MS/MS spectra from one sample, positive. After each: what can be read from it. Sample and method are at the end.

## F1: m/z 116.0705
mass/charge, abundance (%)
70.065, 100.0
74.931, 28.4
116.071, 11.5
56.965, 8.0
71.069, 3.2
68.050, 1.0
C5H10NO2+; most likely C5H9NO2 as [M+H]+. No structure assigned. Class: Carboxylic acids and derivatives. Confidence 0.96. RT = 68 s.
Possible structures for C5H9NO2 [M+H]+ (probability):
  Proline, O=C(O)C1CCCN1, p=38%
  2-amino-3-methylbut-3-enoic acid, C=C(C)C(N)C(=O)O, p=4%
  something else, p=58%

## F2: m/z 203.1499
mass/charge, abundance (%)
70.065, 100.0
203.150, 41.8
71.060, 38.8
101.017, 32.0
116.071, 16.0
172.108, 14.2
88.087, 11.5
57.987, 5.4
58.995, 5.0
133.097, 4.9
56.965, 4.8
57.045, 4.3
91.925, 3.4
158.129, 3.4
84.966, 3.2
Fragment formulas: 116.071 C5H10NO2+, 71.060 C3H7N2+, 70.065 C4H8N+. Best structure, with high confidence: Symmetric dimethylarginine, CN=C(NC)NCCCC(N)C(=O)O (C8H18N4O2, [M+H]+). Class: Carboxylic acids and derivatives. Confidence 0.90. RT = 79 s.
Possible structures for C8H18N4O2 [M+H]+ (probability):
  Symmetric dimethylarginine, CN=C(NC)NCCCC(N)C(=O)O, p=90%
  something else, p=10%

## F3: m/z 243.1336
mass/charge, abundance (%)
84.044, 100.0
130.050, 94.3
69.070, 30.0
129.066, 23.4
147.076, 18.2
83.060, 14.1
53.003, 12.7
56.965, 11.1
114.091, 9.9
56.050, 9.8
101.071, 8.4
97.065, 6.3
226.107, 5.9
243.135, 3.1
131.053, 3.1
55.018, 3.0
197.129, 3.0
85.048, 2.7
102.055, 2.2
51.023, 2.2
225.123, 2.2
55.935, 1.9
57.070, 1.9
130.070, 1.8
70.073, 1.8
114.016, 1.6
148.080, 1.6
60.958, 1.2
C11H19N2O4+; most likely C11H18N2O4 as [M+H]+. No structure assigned. Confidence 0.73. RT = 317 s

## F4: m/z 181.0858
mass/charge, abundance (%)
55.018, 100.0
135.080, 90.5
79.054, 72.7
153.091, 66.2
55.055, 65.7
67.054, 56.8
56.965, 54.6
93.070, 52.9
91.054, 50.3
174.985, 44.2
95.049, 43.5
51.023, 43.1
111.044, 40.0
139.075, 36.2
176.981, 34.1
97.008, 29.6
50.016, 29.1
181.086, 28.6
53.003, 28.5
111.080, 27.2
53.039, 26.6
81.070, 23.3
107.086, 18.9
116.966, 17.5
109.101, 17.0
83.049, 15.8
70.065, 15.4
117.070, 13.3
C10H13O3+ fits the precursor and fragments; [M+H]+ of C10H12O3. Structure not assigned. RT = 395 s

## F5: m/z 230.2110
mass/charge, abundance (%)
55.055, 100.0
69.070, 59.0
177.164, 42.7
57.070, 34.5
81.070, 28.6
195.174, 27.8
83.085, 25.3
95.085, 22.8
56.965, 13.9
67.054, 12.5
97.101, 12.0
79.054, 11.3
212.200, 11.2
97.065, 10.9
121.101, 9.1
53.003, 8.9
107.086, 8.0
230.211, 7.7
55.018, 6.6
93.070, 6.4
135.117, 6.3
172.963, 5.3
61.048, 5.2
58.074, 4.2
Ion formula C13H28NO2+; adduct and structure open. Confidence 0.99. RT = 556 s

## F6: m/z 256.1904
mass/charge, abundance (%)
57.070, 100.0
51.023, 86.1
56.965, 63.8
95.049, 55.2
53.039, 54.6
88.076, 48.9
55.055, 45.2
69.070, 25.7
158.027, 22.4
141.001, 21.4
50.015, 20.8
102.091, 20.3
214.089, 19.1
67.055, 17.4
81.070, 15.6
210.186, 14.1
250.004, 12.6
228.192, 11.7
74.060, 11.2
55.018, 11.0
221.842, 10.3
Fragments: 95.049 C6H7O+, 57.070 C4H9+, 53.039 C4H5+, 51.023 C4H3+. Ion formula C14H26NO3+; adduct and structure open. Confidence 0.94. RT = 565 s

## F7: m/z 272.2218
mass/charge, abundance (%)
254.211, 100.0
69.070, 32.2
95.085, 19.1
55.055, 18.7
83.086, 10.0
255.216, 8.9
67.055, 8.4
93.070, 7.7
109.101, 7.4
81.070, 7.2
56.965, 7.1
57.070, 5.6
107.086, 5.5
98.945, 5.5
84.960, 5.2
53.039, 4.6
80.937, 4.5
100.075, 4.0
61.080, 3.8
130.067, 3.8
Ion formula C15H30NO3+; adduct and structure open. Confidence 1.00. RT = 625 s

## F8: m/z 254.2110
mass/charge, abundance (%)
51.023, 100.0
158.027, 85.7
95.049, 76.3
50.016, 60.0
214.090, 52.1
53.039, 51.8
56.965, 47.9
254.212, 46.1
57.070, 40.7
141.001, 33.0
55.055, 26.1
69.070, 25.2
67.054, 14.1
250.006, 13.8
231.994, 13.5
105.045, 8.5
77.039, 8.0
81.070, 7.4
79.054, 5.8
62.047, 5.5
Ion formula C15H28NO2+; adduct and structure open. This ion alone may not settle the call. Confidence 0.97. RT = 626 s

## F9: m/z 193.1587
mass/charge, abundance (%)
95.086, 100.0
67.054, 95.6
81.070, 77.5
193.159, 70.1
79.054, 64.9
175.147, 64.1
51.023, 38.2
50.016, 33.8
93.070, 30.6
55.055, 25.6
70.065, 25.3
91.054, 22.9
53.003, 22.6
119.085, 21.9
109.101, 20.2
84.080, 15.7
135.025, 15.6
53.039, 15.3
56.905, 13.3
Precursor ion composition C13H21O+; no structure assigned. RT = 920 s

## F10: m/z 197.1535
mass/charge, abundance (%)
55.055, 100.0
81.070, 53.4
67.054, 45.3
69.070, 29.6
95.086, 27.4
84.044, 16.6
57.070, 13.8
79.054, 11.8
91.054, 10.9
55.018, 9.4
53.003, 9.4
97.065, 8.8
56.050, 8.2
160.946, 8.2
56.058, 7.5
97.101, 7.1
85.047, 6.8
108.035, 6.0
Ion formula C12H21O2+; adduct and structure open. Confidence 1.00. RT = 920 s

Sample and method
Organism: Homo sapiens
Instrument: Q Exactive
Run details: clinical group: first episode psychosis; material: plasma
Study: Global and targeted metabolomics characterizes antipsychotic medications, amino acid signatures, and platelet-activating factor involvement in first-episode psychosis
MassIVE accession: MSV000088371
